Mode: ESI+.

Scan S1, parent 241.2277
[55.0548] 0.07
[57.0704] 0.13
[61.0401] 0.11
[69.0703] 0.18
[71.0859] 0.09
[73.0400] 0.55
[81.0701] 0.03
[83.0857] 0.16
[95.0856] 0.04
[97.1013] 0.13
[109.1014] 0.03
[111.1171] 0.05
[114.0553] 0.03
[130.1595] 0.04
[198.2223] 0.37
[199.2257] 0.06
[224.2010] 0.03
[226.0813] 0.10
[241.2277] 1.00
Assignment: Ion formula C14H29N2O+; adduct and structure open. Retention time: 267 s.
Peaks:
- 55.0548 = C4H7+
- 57.0704 = C4H9+
- 69.0703 = C5H9+
- 71.0859 = C5H11+
- 73.0400 = C2H5N2O+
- 81.0701 = C6H9+
- 83.0857 = C6H11+
- 95.0856 = C7H11+
- 97.1013 = C7H13+
- 109.1014 = C8H13+
- 111.1171 = C8H15+
- 130.1595 = C8H20N+
- 198.2223 = C13H28N+
- 224.2010 = C14H26NO+
- 241.2277 = precursor

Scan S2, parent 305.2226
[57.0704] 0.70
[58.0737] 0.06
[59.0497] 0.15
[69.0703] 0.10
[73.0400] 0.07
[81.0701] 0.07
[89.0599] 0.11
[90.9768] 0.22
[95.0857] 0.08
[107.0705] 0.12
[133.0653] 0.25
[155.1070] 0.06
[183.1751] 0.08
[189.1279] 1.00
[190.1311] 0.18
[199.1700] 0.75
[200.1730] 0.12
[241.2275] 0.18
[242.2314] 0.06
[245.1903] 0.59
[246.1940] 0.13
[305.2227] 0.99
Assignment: Ion formula C18H29N2O2+; adduct and structure open. Retention time: 267 s.
Peaks:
- 57.0704 = C4H9+
- 59.0497 = C3H7O+
- 69.0703 = C5H9+
- 73.0400 = C2H5N2O+
- 81.0701 = C6H9+
- 95.0857 = C7H11+
- 133.0653 = C9H9O+
- 155.1070 = C9H15O2+
- 183.1751 = C12H23O+
- 189.1279 = C13H17O+
- 199.1700 = C12H23O2+
- 245.1903 = C17H25O+
- 305.2227 = precursor

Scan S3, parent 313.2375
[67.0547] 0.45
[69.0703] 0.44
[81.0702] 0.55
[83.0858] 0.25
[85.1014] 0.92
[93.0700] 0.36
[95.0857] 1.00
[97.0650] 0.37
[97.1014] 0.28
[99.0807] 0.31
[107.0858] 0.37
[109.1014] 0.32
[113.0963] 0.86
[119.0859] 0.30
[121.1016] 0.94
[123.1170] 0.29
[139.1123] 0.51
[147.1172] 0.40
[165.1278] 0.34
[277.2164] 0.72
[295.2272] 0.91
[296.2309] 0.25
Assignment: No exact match. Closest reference: FA 18:1;O2 ([M+H-H2O]+ 297.2424), shifted by +15.9949 (+O). Ion formula C18H33O4+. The formula is firmer than the structure. Retention time: 265 s.
Peaks:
- 67.0547 = C5H7+
- 69.0703 = C5H9+
- 81.0702 = C6H9+
- 83.0858 = C6H11+
- 85.1014 = C6H13+
- 93.0700 = C7H9+
- 95.0857 = C7H11+
- 97.0650 = C6H9O+
- 97.1014 = C7H13+
- 99.0807 = C6H11O+
- 107.0858 = C8H11+
- 109.1014 = C8H13+
- 113.0963 = C7H13O+
- 119.0859 = C9H11+
- 121.1016 = C9H13+
- 123.1170 = C9H15+
- 139.1123 = C9H15O+
- 147.1172 = C11H15+
- 165.1278 = C11H17O+
- 277.2164 = C18H29O2+
- 295.2272 = C18H31O3+

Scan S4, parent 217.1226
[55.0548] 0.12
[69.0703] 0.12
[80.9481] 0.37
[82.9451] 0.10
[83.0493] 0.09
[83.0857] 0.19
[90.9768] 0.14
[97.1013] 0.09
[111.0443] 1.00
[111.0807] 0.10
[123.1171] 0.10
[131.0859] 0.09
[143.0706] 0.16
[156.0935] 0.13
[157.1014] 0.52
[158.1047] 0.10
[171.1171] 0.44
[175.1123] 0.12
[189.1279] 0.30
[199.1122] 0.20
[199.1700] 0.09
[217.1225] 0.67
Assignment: Ion formula C14H17O2+; adduct and structure open. Retention time: 261 s.
Peaks:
- 55.0548 = C4H7+
- 69.0703 = C5H9+
- 83.0493 = C5H7O+
- 83.0857 = C6H11+
- 97.1013 = C7H13+
- 111.0443 = C6H7O2+
- 111.0807 = C7H11O+
- 131.0859 = C10H11+
- 156.0935 = C12H12+•
- 157.1014 = C12H13+
- 171.1171 = C13H15+
- 175.1123 = C12H15O+
- 189.1279 = C13H17O+
- 199.1122 = C14H15O+
- 217.1225 = precursor

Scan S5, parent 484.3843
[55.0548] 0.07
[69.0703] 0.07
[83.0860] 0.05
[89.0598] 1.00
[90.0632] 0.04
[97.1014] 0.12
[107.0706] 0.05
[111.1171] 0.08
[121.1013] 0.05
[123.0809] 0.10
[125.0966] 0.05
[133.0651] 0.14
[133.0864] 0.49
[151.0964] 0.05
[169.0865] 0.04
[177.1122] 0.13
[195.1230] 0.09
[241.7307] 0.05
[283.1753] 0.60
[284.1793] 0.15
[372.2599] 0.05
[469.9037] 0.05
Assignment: Likely formula C24H50O8 ([M+NH4]+, ion C24H54NO8+). Retention time: 272 s.
Peaks:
- 55.0548 = C4H7+
- 69.0703 = C5H9+
- 83.0860 = C6H11+
- 89.0598 = C4H9O2+
- 97.1014 = C7H13+
- 107.0706 = C4H11O3+
- 111.1171 = C8H15+
- 121.1013 = C9H13+
- 123.0809 = C8H11O+
- 125.0966 = C8H13O+
- 133.0651 = C9H9O+
- 133.0864 = C6H13O3+
- 151.0964 = C6H15O4+
- 169.0865 = C9H13O3+
- 177.1122 = C8H17O4+
- 195.1230 = C8H19O5+
- 283.1753 = C12H27O7+
Ranked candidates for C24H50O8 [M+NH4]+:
- 0.26 OCCCCCCCCCCCCOCCOCCOCCOCCOCCOCCO
- 0.06 CCCCCCCCCCC(O)COCCOCCOCCOCCOCCOCCO
- 0.68 something else

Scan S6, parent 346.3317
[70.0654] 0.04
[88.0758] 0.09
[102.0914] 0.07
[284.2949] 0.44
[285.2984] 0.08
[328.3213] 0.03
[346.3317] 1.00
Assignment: Ion formula C20H44NO3+; adduct and structure open. Retention time: 283 s.
Peaks:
- 284.2949 = C18H38NO+
- 328.3213 = C20H42NO2+
- 346.3317 = precursor

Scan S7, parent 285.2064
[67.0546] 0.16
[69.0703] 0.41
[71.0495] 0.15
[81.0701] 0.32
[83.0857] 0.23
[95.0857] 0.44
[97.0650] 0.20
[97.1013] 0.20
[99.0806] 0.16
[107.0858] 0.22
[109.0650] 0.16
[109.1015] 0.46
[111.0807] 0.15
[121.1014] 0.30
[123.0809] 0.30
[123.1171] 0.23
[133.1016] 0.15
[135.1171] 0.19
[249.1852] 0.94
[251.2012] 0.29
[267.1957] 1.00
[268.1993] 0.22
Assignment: Likely formula C16H28O4 ([M+H]+, ion C16H29O4+). Retention time: 270 s.
Peaks:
- 67.0546 = C5H7+
- 69.0703 = C5H9+
- 71.0495 = C4H7O+
- 81.0701 = C6H9+
- 83.0857 = C6H11+
- 95.0857 = C7H11+
- 97.0650 = C6H9O+
- 97.1013 = C7H13+
- 99.0806 = C6H11O+
- 107.0858 = C8H11+
- 109.0650 = C7H9O+
- 109.1015 = C8H13+
- 111.0807 = C7H11O+
- 121.1014 = C9H13+
- 123.0809 = C8H11O+
- 123.1171 = C9H15+
- 133.1016 = C10H13+
- 135.1171 = C10H15+
- 249.1852 = C16H25O2+
- 267.1957 = C16H27O3+

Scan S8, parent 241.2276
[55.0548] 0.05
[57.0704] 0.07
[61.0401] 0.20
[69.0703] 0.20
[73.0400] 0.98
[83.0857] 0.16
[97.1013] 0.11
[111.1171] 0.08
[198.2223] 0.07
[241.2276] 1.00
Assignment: Likely formula C14H28N2O ([M+H]+, ion C14H29N2O+). Retention time: 246 s.
Peaks:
- 55.0548 = C4H7+
- 57.0704 = C4H9+
- 69.0703 = C5H9+
- 73.0400 = C2H5N2O+
- 83.0857 = C6H11+
- 97.1013 = C7H13+
- 111.1171 = C8H15+
- 198.2223 = C13H28N+
- 241.2276 = precursor
Ranked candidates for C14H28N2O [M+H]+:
- 0.08 4-undecylimidazolidin-2-one, CCCCCCCCCCCC1CNC(=O)N1
- 0.07 5,5-dipentyl-1,3-diazinan-2-one, CCCCCC1(CCCCC)CNC(=O)NC1
- 0.04 4,5,6-tri(propan-2-yl)-1,3-diazepan-2-one, CC(C)C1CNC(=O)NC(C(C)C)C1C(C)C
- 0.03 CCCCCC1(CCCCC)CCNC(=O)N1 (in silico)
- 0.78 something else

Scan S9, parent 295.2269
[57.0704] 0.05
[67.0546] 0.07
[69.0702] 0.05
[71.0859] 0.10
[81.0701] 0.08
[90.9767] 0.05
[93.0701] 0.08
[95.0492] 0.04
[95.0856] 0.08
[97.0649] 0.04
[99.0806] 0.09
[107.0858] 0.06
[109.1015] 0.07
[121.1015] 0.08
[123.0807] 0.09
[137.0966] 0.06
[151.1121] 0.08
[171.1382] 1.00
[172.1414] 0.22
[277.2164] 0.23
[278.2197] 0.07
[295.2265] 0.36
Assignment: Ion formula C18H31O3+; adduct and structure open. Retention time: 244 s.
Peaks:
- 57.0704 = C4H9+
- 67.0546 = C5H7+
- 69.0702 = C5H9+
- 71.0859 = C5H11+
- 81.0701 = C6H9+
- 93.0701 = C7H9+
- 95.0492 = C6H7O+
- 95.0856 = C7H11+
- 97.0649 = C6H9O+
- 99.0806 = C6H11O+
- 107.0858 = C8H11+
- 109.1015 = C8H13+
- 121.1015 = C9H13+
- 123.0807 = C8H11O+
- 137.0966 = C9H13O+
- 151.1121 = C10H15O+
- 171.1382 = C10H19O2+
- 277.2164 = C18H29O2+
- 295.2265 = precursor

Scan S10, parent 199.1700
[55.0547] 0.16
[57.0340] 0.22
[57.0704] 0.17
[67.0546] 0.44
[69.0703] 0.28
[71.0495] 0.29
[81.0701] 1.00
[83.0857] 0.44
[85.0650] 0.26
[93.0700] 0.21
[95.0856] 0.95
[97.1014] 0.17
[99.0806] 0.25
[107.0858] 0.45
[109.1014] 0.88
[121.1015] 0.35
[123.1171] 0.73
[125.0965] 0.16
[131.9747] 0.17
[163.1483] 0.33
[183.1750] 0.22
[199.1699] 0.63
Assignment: Ion formula C12H23O2+; adduct and structure open. Retention time: 253 s.
Peaks:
- 55.0547 = C4H7+
- 57.0340 = C3H5O+
- 57.0704 = C4H9+
- 67.0546 = C5H7+
- 69.0703 = C5H9+
- 71.0495 = C4H7O+
- 81.0701 = C6H9+
- 83.0857 = C6H11+
- 85.0650 = C5H9O+
- 93.0700 = C7H9+
- 95.0856 = C7H11+
- 97.1014 = C7H13+
- 99.0806 = C6H11O+
- 107.0858 = C8H11+
- 109.1014 = C8H13+
- 121.1015 = C9H13+
- 123.1171 = C9H15+
- 125.0965 = C8H13O+
- 163.1483 = C12H19+
- 199.1699 = precursor

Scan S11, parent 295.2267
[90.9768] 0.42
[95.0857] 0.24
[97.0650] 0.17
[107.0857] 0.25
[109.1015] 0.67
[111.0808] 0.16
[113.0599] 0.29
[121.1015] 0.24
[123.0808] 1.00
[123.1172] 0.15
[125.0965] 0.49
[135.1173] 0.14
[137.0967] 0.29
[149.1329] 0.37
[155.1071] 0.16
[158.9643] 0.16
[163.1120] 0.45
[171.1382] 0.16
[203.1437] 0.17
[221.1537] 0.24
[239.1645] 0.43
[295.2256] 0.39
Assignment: Ion formula C18H31O3+; adduct and structure open. Retention time: 268 s.
Peaks:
- 95.0857 = C7H11+
- 97.0650 = C6H9O+
- 107.0857 = C8H11+
- 109.1015 = C8H13+
- 111.0808 = C7H11O+
- 113.0599 = C6H9O2+
- 121.1015 = C9H13+
- 123.0808 = C8H11O+
- 123.1172 = C9H15+
- 125.0965 = C8H13O+
- 135.1173 = C10H15+
- 137.0967 = C9H13O+
- 149.1329 = C11H17+
- 155.1071 = C9H15O2+
- 163.1120 = C11H15O+
- 171.1382 = C10H19O2+
- 221.1537 = C14H21O2+
- 239.1645 = C14H23O3+
- 295.2256 = precursor

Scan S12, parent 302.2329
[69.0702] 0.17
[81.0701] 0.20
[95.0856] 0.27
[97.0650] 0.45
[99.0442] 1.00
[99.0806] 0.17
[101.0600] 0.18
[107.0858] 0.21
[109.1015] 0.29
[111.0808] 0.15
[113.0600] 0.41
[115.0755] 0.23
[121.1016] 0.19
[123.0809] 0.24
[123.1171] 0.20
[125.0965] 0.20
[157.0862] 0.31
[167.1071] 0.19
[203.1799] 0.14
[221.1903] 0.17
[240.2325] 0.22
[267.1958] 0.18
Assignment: Ion formula C16H32NO4+; adduct and structure open. Retention time: 255 s.
Peaks:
- 69.0702 = C5H9+
- 81.0701 = C6H9+
- 95.0856 = C7H11+
- 97.0650 = C6H9O+
- 99.0442 = C5H7O2+
- 99.0806 = C6H11O+
- 101.0600 = C5H9O2+
- 107.0858 = C8H11+
- 109.1015 = C8H13+
- 111.0808 = C7H11O+
- 113.0600 = C6H9O2+
- 115.0755 = C6H11O2+
- 121.1016 = C9H13+
- 123.0809 = C8H11O+
- 123.1171 = C9H15+
- 125.0965 = C8H13O+
- 157.0862 = C8H13O3+
- 203.1799 = C15H23+
- 221.1903 = C15H25O+
- 240.2325 = C15H30NO+
- 267.1958 = C16H27O3+

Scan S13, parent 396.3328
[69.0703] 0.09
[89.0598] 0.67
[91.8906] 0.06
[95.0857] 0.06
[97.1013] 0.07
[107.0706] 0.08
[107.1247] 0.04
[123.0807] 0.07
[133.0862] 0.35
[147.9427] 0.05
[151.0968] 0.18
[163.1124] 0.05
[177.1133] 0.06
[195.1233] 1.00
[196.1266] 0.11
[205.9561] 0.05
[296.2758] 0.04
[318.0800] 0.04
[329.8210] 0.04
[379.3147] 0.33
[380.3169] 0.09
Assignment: Likely formula C20H42O6 ([M+NH4]+, ion C20H46NO6+). Retention time: 260 s.
Peaks:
- 69.0703 = C5H9+
- 89.0598 = C4H9O2+
- 95.0857 = C7H11+
- 97.1013 = C7H13+
- 107.0706 = C4H11O3+
- 123.0807 = C8H11O+
- 133.0862 = C6H13O3+
- 151.0968 = C6H15O4+
- 163.1124 = C11H15O+
- 177.1133 = C8H17O4+
- 195.1233 = C8H19O5+
Ranked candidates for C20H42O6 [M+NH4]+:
- 0.11 OCCCCCCCCCCCCOCCOCCOCCOCCO
- 0.03 CCCCCCCCCCCC(O)OCCOCCOCCOCCO (in silico)
- 0.86 something else

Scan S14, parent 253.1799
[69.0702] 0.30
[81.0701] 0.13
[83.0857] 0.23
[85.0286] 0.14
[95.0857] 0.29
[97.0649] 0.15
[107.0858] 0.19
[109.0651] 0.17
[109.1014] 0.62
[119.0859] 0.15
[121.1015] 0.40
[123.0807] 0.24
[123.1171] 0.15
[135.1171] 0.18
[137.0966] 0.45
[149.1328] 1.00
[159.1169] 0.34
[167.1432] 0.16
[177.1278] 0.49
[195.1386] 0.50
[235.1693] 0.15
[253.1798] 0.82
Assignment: Likely formula C15H24O3 ([M+H]+, ion C15H25O3+). Retention time: 248 s.
Peaks:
- 69.0702 = C5H9+
- 81.0701 = C6H9+
- 83.0857 = C6H11+
- 85.0286 = C4H5O2+
- 95.0857 = C7H11+
- 97.0649 = C6H9O+
- 107.0858 = C8H11+
- 109.0651 = C7H9O+
- 109.1014 = C8H13+
- 119.0859 = C9H11+
- 121.1015 = C9H13+
- 123.0807 = C8H11O+
- 123.1171 = C9H15+
- 135.1171 = C10H15+
- 137.0966 = C9H13O+
- 149.1328 = C11H17+
- 159.1169 = C12H15+
- 167.1432 = C11H19O+
- 177.1278 = C12H17O+
- 195.1386 = C12H19O2+
- 235.1693 = C15H23O2+
- 253.1798 = precursor

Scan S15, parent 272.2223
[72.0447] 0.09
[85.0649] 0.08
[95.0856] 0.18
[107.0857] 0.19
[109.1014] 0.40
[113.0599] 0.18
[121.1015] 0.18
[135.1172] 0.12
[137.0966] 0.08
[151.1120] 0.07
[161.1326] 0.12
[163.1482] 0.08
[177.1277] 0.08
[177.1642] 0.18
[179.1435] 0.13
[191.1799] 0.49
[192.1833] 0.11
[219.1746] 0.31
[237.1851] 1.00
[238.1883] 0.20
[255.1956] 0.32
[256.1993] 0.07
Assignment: Likely formula C15H26O3 ([M+NH4]+, ion C15H30NO3+). Retention time: 270 s.
Peaks:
- 85.0649 = C5H9O+
- 95.0856 = C7H11+
- 107.0857 = C8H11+
- 109.1014 = C8H13+
- 113.0599 = C6H9O2+
- 121.1015 = C9H13+
- 135.1172 = C10H15+
- 137.0966 = C9H13O+
- 161.1326 = C12H17+
- 163.1482 = C12H19+
- 177.1277 = C12H17O+
- 177.1642 = C13H21+
- 179.1435 = C12H19O+
- 191.1799 = C14H23+
- 219.1746 = C15H23O+
- 237.1851 = C15H25O2+
- 255.1956 = C15H27O3+

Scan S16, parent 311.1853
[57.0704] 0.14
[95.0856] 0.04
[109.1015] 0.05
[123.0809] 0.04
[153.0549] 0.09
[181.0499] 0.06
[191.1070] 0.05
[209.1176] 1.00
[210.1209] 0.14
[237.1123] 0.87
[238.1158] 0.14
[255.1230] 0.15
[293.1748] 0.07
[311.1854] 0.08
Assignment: Ion formula C17H27O5+; adduct and structure open. Retention time: 270 s.
Peaks:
- 57.0704 = C4H9+
- 95.0856 = C7H11+
- 109.1015 = C8H13+
- 123.0809 = C8H11O+
- 153.0549 = C8H9O3+
- 181.0499 = C9H9O4+
- 191.1070 = C12H15O2+
- 209.1176 = C12H17O3+
- 237.1123 = C13H17O4+
- 255.1230 = C13H19O5+
- 293.1748 = C17H25O4+
- 311.1854 = precursor

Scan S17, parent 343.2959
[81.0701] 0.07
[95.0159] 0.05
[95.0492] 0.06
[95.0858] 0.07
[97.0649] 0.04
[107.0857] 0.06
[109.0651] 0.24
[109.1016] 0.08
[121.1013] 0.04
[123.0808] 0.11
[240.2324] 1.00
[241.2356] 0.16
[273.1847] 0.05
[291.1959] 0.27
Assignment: Ion formula C19H39N2O3+; adduct and structure open. Retention time: 253 s.
Peaks:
- 81.0701 = C6H9+
- 95.0492 = C6H7O+
- 95.0858 = C7H11+
- 97.0649 = C6H9O+
- 107.0857 = C8H11+
- 109.0651 = C7H9O+
- 109.1016 = C8H13+
- 121.1013 = C9H13+
- 123.0808 = C8H11O+
- 240.2324 = C15H30NO+

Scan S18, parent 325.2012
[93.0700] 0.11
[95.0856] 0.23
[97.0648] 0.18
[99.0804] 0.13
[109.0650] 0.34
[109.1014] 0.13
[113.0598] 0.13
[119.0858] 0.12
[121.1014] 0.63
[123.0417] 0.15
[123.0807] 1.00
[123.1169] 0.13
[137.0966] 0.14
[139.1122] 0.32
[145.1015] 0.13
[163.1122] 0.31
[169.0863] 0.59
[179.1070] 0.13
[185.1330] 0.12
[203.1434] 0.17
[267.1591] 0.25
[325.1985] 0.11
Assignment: Ion formula C18H29O5+; adduct and structure open. Retention time: 259 s.
Peaks:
- 93.0700 = C7H9+
- 95.0856 = C7H11+
- 97.0648 = C6H9O+
- 99.0804 = C6H11O+
- 109.0650 = C7H9O+
- 109.1014 = C8H13+
- 113.0598 = C6H9O2+
- 119.0858 = C9H11+
- 121.1014 = C9H13+
- 123.0807 = C8H11O+
- 123.1169 = C9H15+
- 137.0966 = C9H13O+
- 139.1122 = C9H15O+
- 145.1015 = C11H13+
- 163.1122 = C11H15O+
- 169.0863 = C9H13O3+
- 179.1070 = C11H15O2+
- 203.1434 = C14H19O+
- 267.1591 = C15H23O4+
- 325.1985 = precursor

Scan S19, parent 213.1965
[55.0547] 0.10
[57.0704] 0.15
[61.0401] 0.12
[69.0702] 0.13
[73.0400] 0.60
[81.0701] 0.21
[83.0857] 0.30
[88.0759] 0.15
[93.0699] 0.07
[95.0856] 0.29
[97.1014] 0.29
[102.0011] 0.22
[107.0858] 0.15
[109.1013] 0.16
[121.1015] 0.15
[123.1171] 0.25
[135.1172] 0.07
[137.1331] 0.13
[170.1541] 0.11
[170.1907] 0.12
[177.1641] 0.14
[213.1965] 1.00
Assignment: Unknown. Retention time: 274 s.

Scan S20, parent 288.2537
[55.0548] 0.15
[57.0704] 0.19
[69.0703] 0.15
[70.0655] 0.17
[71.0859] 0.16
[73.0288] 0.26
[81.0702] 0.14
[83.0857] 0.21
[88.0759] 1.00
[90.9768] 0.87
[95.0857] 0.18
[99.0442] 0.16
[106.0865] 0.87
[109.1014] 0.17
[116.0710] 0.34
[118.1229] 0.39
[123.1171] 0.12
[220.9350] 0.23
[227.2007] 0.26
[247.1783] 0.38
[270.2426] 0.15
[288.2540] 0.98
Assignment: Ion formula C16H34NO3+; adduct and structure open. Retention time: 263 s.
Peaks:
- 55.0548 = C4H7+
- 57.0704 = C4H9+
- 69.0703 = C5H9+
- 70.0655 = C4H8N+
- 71.0859 = C5H11+
- 73.0288 = C3H5O2+
- 81.0702 = C6H9+
- 83.0857 = C6H11+
- 88.0759 = C4H10NO+
- 95.0857 = C7H11+
- 99.0442 = C5H7O2+
- 106.0865 = C4H12NO2+
- 109.1014 = C8H13+
- 116.0710 = C5H10NO2+
- 118.1229 = C6H16NO+
- 123.1171 = C9H15+
- 227.2007 = C14H27O2+
- 270.2426 = C16H32NO2+
- 288.2540 = precursor
Ranked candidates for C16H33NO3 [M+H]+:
- 0.24 Lauryl diethanolamide, CCCCCCCCCCCC(=O)N(CCO)CCO
- 0.76 something else

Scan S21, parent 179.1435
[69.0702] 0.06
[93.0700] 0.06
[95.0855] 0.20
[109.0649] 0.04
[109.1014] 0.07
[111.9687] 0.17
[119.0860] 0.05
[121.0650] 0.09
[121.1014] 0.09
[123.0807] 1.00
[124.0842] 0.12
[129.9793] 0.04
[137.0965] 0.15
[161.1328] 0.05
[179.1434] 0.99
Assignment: Ion formula C12H19O+; adduct and structure open. Retention time: 281 s.
Peaks:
- 69.0702 = C5H9+
- 93.0700 = C7H9+
- 95.0855 = C7H11+
- 109.0649 = C7H9O+
- 109.1014 = C8H13+
- 119.0860 = C9H11+
- 121.0650 = C8H9O+
- 121.1014 = C9H13+
- 123.0807 = C8H11O+
- 137.0965 = C9H13O+
- 161.1328 = C12H17+
- 179.1434 = precursor

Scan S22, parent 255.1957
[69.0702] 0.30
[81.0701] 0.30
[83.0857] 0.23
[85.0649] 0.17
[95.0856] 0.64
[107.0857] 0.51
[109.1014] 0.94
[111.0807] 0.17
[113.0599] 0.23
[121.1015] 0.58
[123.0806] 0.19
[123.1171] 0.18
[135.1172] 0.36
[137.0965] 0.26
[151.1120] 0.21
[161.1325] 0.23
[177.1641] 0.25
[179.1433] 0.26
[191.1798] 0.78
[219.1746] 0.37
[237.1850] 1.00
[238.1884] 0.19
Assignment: Ion formula C15H27O3+; adduct and structure open. Retention time: 272 s.
Peaks:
- 69.0702 = C5H9+
- 81.0701 = C6H9+
- 83.0857 = C6H11+
- 85.0649 = C5H9O+
- 95.0856 = C7H11+
- 107.0857 = C8H11+
- 109.1014 = C8H13+
- 111.0807 = C7H11O+
- 113.0599 = C6H9O2+
- 121.1015 = C9H13+
- 123.0806 = C8H11O+
- 123.1171 = C9H15+
- 135.1172 = C10H15+
- 137.0965 = C9H13O+
- 151.1120 = C10H15O+
- 161.1325 = C12H17+
- 177.1641 = C13H21+
- 179.1433 = C12H19O+
- 191.1798 = C14H23+
- 219.1746 = C15H23O+
- 237.1850 = C15H25O2+

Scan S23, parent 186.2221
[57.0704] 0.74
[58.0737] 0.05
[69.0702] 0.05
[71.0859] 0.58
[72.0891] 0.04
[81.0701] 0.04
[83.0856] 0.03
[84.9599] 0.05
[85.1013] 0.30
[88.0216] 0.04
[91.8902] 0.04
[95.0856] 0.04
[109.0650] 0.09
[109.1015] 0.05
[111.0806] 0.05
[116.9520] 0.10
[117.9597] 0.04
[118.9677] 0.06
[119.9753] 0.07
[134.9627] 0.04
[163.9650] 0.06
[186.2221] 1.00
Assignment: Ion formula C12H28N+; adduct and structure open. Likely class: Organonitrogen compounds. Retention time: 255 s.
Peaks:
- 57.0704 = C4H9+
- 69.0702 = C5H9+
- 71.0859 = C5H11+
- 83.0856 = C6H11+
- 85.1013 = C6H13+
- 186.2221 = precursor

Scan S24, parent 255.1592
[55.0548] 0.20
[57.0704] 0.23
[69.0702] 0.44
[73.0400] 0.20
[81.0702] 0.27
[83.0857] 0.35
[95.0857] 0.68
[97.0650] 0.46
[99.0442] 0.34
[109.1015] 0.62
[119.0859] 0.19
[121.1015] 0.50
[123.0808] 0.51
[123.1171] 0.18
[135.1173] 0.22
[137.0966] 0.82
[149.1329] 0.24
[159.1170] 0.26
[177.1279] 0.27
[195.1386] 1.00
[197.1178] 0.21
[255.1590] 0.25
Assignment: Ion formula C14H23O4+; adduct and structure open. Retention time: 247 s.
Peaks:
- 55.0548 = C4H7+
- 57.0704 = C4H9+
- 69.0702 = C5H9+
- 81.0702 = C6H9+
- 83.0857 = C6H11+
- 95.0857 = C7H11+
- 97.0650 = C6H9O+
- 99.0442 = C5H7O2+
- 109.1015 = C8H13+
- 119.0859 = C9H11+
- 121.1015 = C9H13+
- 123.0808 = C8H11O+
- 123.1171 = C9H15+
- 135.1173 = C10H15+
- 137.0966 = C9H13O+
- 149.1329 = C11H17+
- 159.1170 = C12H15+
- 177.1279 = C12H17O+
- 195.1386 = C12H19O2+
- 197.1178 = C11H17O3+
- 255.1590 = precursor

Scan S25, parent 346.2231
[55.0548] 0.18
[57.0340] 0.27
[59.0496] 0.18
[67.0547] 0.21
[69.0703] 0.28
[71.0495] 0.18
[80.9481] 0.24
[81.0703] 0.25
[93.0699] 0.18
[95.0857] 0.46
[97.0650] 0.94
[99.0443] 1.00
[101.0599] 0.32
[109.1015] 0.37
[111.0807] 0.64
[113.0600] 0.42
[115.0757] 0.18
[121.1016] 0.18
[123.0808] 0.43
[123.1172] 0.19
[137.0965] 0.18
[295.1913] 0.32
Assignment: Likely formula C17H28O6 ([M+NH4]+, ion C17H32NO6+). Retention time: 268 s.
Peaks:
- 55.0548 = C4H7+
- 57.0340 = C3H5O+
- 59.0496 = C3H7O+
- 67.0547 = C5H7+
- 69.0703 = C5H9+
- 71.0495 = C4H7O+
- 81.0703 = C6H9+
- 93.0699 = C7H9+
- 95.0857 = C7H11+
- 97.0650 = C6H9O+
- 99.0443 = C5H7O2+
- 101.0599 = C5H9O2+
- 109.1015 = C8H13+
- 111.0807 = C7H11O+
- 113.0600 = C6H9O2+
- 115.0757 = C6H11O2+
- 121.1016 = C9H13+
- 123.0808 = C8H11O+
- 123.1172 = C9H15+
- 137.0965 = C9H13O+
